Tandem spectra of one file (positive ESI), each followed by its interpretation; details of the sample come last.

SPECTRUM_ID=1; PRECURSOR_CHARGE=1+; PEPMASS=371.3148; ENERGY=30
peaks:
[129.0542, 9999] C6H9O3+
[111.0436, 6064] C6H7O2+
[147.0648, 5502] C6H11O4+
[101.0593, 4172] C5H9O2+
[91.0572, 2362]
[285.0099, 2248]
[57.0699, 1699] C4H9+
[73.0465, 1649]
[71.0855, 1582] C5H11+
[54.0716, 511]
-> C22H42O4, [M+H]+: Di(2-ethylhexyl) adipate or an isomer (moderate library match). C(OC(=O)CCCCC(=O)OCC(CC)CCCC)C(CC)CCCC. Retention 15.1 min.

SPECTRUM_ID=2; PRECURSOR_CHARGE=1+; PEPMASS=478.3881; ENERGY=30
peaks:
[88.1118, 9999] C5H14N+
[71.0852, 279]
-> Ion formula C29H52NO4+; adduct and structure open. Retention 15.1 min.

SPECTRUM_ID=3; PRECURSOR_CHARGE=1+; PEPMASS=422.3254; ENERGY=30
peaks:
[149.0227, 9999] C8H5O3+
[71.0853, 1575] C5H11+
[167.0330, 1188] C8H7O4+
[57.0700, 875] C4H9+
[92.0101, 346]
[314.2879, 272]
[340.0847, 242]
[147.9084, 240]
[358.1769, 227]
[174.0877, 219]
[80.9129, 206]
-> Likely formula C25H40O4 ([M+NH4]+, ion C25H44NO4+). Class: Benzene and substituted derivatives. Retention 15.1 min.

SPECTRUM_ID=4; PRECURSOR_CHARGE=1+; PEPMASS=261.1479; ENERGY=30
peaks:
[149.0228, 9999] C8H5O3+ loss of C8H16
[57.0699, 1734] C4H9+
[71.0853, 1575] C5H11+ loss of C11H10O3
[121.0278, 341]
-> Ion formula C16H21O3+; adduct and structure open. Class: Benzene and substituted derivatives. May be an in-source fragment. Retention 15.1 min.

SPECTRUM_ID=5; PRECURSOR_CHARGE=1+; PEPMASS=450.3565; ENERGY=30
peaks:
[60.0807, 9999] C3H10N+
[149.0229, 810] C8H5O3+
[71.0854, 206]
-> Ion formula C27H48NO4+; adduct and structure open. Retention 15.2 min.

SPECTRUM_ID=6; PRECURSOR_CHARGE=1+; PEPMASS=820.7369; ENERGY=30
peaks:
[549.4827, 9999]
[547.4718, 3740] C35H63O4+
[92.0073, 2544]
[92.0122, 1937]
[651.9407, 1730]
[561.9223, 1683]
[336.9600, 1616]
[338.8605, 1562]
[84.8673, 1310]
-> Level 3: TG 48:2 | C51H94O6 | [M+NH4]+. Sum composition; the individual chains are not resolved. Retention 15.2 min.

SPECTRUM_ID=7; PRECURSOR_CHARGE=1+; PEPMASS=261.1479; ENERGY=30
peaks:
[149.0228, 9999] C8H5O3+ loss of C8H16
[57.0699, 1515] C4H9+
[71.0852, 1382] C5H11+ loss of C11H10O3
[121.0278, 287]
-> Ion formula C16H21O3+; adduct and structure open. Retention 15.2 min.

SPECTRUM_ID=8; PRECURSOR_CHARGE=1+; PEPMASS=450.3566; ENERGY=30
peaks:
[60.0809, 9999] C3H10N+
[149.0228, 925] C8H5O3+
-> Ion formula C27H48NO4+; adduct and structure open. Retention 15.3 min.

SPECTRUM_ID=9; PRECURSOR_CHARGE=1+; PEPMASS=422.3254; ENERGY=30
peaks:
[149.0228, 9999] C8H5O3+
[71.0853, 1304] C5H11+
[167.0333, 1266] C8H7O4+
[57.0701, 899] C4H9+
[92.0086, 209]
-> Likely formula C25H40O4 ([M+NH4]+, ion C25H44NO4+). Class: Benzene and substituted derivatives. Retention 15.3 min.

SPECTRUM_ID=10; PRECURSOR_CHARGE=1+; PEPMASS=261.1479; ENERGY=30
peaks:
[149.0228, 9999] C8H5O3+ loss of C8H16
[57.0699, 1767] C4H9+
[71.0853, 1698] C5H11+ loss of C11H10O3
[121.0279, 338]
-> Ion formula C16H21O3+; adduct and structure open. Retention 15.3 min.

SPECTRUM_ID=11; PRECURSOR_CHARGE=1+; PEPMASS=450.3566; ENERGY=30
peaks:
[60.0807, 9999] C3H10N+
[149.0228, 825] C8H5O3+
[167.0334, 201]
-> Ion formula C27H48NO4+; adduct and structure open. Retention 15.4 min.

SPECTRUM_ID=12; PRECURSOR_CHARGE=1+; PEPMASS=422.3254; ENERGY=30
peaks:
[149.0230, 9999] C8H5O3+
[71.0855, 1622] C5H11+
[167.0334, 1293] C8H7O4+
[57.0699, 902] C4H9+
[92.0085, 379]
[352.4349, 234]
[169.1078, 220]
[213.8425, 216]
-> Likely formula C25H40O4 ([M+NH4]+, ion C25H44NO4+). Retention 15.4 min.

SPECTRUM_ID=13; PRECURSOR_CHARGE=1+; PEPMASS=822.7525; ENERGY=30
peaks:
[95.0852, 9999] C7H11+
[71.0854, 7553] C5H11+
[81.0697, 7333] C6H9+
[551.5010, 5976] C35H67O4+
[549.4849, 5292] C35H65O4+
[83.0852, 4201] C6H11+
[268.2610, 3947]
[449.5332, 3947]
[808.5519, 3862]
[583.3457, 3735]
[583.0582, 3667]
[482.8838, 3654]
[268.0694, 3405]
[199.0274, 3391]
[139.9884, 3183]
[57.0697, 2925] C4H9+
-> Lipid: TG 48:1 (C51H96O6, [M+NH4]+). Sum composition; the individual chains are not resolved. Retention 15.4 min.

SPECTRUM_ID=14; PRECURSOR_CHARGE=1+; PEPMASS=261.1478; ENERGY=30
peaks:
[149.0228, 9999] C8H5O3+ loss of C8H16
[71.0852, 1709] C5H11+ loss of C11H10O3
[57.0699, 1622] C4H9+
[121.0281, 317]
-> Ion formula C16H21O3+; adduct and structure open. Class: Benzene and substituted derivatives. Retention 15.4 min.

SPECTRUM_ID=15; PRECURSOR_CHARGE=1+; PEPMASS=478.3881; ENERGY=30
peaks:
[88.1120, 9999] C5H14N+
[71.0853, 310]
-> Ion formula C29H52NO4+; adduct and structure open. Retention 15.5 min.

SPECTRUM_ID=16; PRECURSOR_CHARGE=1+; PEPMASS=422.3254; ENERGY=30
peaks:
[149.0228, 9999] C8H5O3+
[71.0853, 1413] C5H11+
[57.0699, 1350] C4H9+
[167.0341, 1165] C8H7O4+
[92.0089, 353]
[213.8523, 205]
[112.9626, 202]
-> Likely formula C25H40O4 ([M+NH4]+, ion C25H44NO4+). Retention 15.5 min.

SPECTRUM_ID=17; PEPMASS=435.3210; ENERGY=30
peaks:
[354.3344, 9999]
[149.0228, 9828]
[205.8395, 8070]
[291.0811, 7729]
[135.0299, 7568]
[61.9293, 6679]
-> Unassigned. Retention 15.6 min.

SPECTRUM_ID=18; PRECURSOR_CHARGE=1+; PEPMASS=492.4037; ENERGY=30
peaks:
[102.1275, 9999]
[85.1009, 715] C6H13+
-> Ion formula probably C30H54NO4+. Retention 15.6 min.

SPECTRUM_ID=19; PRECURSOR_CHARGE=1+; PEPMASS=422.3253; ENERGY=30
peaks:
[149.0227, 9999] C8H5O3+
[71.0855, 1737] C5H11+
[167.0328, 1182] C8H7O4+
[57.0700, 831] C4H9+
[92.0107, 384]
[293.7033, 230]
[251.0775, 207]
-> Likely formula C25H40O4 ([M+NH4]+, ion C25H44NO4+). Retention 15.7 min.

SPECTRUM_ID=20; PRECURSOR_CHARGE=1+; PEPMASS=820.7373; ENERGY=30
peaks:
[549.4835, 9999]
[547.4693, 5244] C35H63O4+
[95.0853, 2141] C7H11+
[81.0695, 1854] C6H9+
[83.0852, 1767] C6H11+
[109.1009, 1512] C8H13+
[67.0543, 1394] C5H7+
[219.2095, 1366] C16H27+
[322.3239, 1328]
[129.8977, 1280]
[297.3546, 1269]
[317.9452, 1256]
[92.0095, 1250]
[148.1135, 1236]
[166.8523, 1208]
[102.9687, 1088]
[69.0700, 998] C5H9+
-> triacylglycerol; TG 48:2; C51H94O6; [M+NH4]+. Sum composition; the individual chains are not resolved. Retention 15.7 min.

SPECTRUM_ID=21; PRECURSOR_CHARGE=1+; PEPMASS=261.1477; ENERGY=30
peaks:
[149.0228, 9999] C8H5O3+ loss of C8H16
[57.0700, 1781] C4H9+
[71.0853, 1667] C5H11+ loss of C11H10O3
[121.0280, 420] C7H5O2+ loss of C9H16O
-> Ion formula C16H21O3+; adduct and structure open. Retention 15.7 min.

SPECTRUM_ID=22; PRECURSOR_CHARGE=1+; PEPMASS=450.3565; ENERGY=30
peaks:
[60.0809, 9999] C3H10N+
[149.0225, 693] C8H5O3+
[167.0335, 206]
-> Ion formula C27H48NO4+; adduct and structure open. Retention 15.7 min.

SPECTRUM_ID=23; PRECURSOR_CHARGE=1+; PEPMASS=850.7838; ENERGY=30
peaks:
[577.5164, 9999] C37H69O4+
[85.1009, 6479] C6H13+
[81.0695, 6054] C6H9+
[109.1004, 5712] C8H13+
[551.4973, 5248]
[95.0849, 5214] C7H11+
[92.0090, 4931]
[83.0851, 4633] C6H11+
[67.0541, 4201] C5H7+
[774.8825, 4077]
[71.0854, 4043] C5H11+
[291.3356, 3950]
[597.7314, 3857]
[582.8651, 3784]
[633.5530, 3715]
[69.0698, 3652] C5H9+
[241.0221, 3469]
[65.9992, 2771]
-> Ion formula probably C53H104NO6+. Retention 15.7 min.

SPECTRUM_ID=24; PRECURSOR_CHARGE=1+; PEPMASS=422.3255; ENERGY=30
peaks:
[149.0227, 9999] C8H5O3+
[167.0335, 1246] C8H7O4+
[71.0853, 1228] C5H11+
[57.0699, 962] C4H9+
[92.0086, 273]
[267.2285, 240]
[356.2750, 232]
[117.0065, 210]
-> Likely formula C25H40O4 ([M+NH4]+, ion C25H44NO4+). Retention 15.8 min.

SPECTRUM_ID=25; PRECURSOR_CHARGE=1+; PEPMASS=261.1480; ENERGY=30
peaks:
[149.0228, 9999] C8H5O3+ loss of C8H16
[57.0699, 1820] C4H9+
[71.0853, 1692] C5H11+ loss of C11H10O3
[121.0275, 496] C7H5O2+ loss of C9H16O
-> Ion formula C16H21O3+; adduct and structure open. Retention 15.8 min.

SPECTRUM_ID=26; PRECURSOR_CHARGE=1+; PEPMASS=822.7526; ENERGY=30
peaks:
[549.4846, 9999] C35H65O4+
[551.4997, 4331]
[71.0852, 1946] C5H11+
[95.0856, 1531] C7H11+
[123.1175, 1437]
[57.0700, 1374] C4H9+
[237.7551, 1346]
[60.0915, 1113]
-> [M+NH4]+ of TG 48:1, C51H96O6 (rule-based lipid annotation). Sum composition; the individual chains are not resolved. Retention 15.8 min.

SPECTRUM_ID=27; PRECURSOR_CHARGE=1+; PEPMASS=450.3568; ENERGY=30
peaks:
[60.0807, 9999] C3H10N+
[149.0226, 704] C8H5O3+
-> Ion formula C27H48NO4+; adduct and structure open. Retention 15.8 min.

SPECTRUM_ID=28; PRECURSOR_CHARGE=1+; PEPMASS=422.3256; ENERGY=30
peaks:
[149.0227, 9999] C8H5O3+
[71.0853, 1555] C5H11+
[57.0700, 1019] C4H9+
[167.0332, 1000] C8H7O4+
[182.0011, 223]
[263.7882, 215]
-> Likely formula C25H40O4 ([M+NH4]+, ion C25H44NO4+). Class: Benzene and substituted derivatives. Retention 15.9 min.

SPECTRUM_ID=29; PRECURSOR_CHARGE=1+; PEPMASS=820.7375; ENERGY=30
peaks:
[549.4872, 9999] C35H65O4+
[83.0854, 7382] C6H11+
[547.4775, 6386]
[92.0119, 5571]
[81.0694, 5556] C6H9+
[95.0849, 5375] C7H11+
[456.0852, 5253]
[322.0216, 5141]
[102.8491, 5082]
[67.0541, 5034] C5H7+
[96.9829, 4716]
[69.0701, 4284] C5H9+
-> Ion formula C51H98NO6+; adduct and structure open. Retention 15.9 min.

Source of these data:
Source: Mus musculus
Instrument: Thermo Q Exactive Orbitrap
This injection: treatment: even-chain fatty acid mix (FA 16:0, FA 16:1(9Z)); strain: 3T3-L1; genotype: wild type; time: 96 h; dose: 100 uM; material: differentiated adipocytes (cultured cells)
Title: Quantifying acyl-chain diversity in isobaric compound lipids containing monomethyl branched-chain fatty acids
